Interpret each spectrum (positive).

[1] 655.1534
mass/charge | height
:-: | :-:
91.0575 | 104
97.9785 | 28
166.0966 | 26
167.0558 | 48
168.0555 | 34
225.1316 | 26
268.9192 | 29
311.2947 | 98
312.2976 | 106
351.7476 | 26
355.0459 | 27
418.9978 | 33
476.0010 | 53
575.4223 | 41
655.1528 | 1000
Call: Unknown. Elutes at 12.0 min.

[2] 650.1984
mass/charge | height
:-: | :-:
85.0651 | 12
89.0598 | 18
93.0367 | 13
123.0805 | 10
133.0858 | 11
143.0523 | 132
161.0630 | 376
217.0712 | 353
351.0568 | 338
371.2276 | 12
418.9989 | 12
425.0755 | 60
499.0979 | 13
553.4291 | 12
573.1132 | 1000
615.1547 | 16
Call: No annotation. Elutes at 12.0 min.

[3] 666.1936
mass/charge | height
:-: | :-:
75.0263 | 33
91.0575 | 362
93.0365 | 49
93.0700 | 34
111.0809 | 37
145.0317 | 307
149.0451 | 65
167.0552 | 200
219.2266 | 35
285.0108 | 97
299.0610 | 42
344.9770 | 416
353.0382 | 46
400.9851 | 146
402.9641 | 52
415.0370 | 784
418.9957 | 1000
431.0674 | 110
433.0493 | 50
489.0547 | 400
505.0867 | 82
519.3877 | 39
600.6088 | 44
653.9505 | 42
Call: Not annotated. Elutes at 12.1 min.

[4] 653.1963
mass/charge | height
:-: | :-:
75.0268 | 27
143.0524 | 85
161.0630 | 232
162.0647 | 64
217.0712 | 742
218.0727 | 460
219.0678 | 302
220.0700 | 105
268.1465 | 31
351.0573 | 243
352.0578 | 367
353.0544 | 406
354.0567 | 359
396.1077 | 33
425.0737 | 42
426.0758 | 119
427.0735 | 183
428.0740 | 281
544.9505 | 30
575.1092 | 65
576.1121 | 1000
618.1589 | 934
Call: Not annotated. Elutes at 12.1 min.

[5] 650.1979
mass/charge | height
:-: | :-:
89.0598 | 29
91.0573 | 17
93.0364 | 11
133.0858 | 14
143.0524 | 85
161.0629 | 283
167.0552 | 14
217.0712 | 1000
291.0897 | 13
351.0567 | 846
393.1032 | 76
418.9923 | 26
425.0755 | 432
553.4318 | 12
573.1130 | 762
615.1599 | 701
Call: Not annotated. Elutes at 12.1 min.

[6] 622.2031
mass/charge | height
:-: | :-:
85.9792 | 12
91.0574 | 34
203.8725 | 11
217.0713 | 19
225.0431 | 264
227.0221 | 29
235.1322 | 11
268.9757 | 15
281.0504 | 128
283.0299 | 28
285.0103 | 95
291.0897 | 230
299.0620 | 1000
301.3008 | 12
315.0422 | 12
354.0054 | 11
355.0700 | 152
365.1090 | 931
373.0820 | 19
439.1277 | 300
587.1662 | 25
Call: No confident match or formula. Elutes at 12.3 min.

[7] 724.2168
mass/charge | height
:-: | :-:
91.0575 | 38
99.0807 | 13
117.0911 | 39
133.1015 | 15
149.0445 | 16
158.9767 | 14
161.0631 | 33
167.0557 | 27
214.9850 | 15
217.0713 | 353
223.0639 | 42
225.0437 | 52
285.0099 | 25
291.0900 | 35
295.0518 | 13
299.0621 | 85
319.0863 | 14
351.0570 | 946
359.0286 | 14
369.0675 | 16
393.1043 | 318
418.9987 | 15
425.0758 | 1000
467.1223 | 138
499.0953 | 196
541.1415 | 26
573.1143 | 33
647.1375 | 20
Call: Unknown. Elutes at 12.6 min.

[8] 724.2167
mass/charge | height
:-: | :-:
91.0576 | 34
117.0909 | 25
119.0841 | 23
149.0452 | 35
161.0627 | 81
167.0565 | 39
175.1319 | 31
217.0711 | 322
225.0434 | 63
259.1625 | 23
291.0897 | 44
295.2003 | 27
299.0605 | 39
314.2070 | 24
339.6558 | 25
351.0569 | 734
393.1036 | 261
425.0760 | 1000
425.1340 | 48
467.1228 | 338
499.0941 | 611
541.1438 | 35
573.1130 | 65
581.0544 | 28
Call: No annotation. Elutes at 12.7 min.

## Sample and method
MS platform: Q Exactive
Sample metadata: run type: blank
Project: DOM - Patagonia Fjord
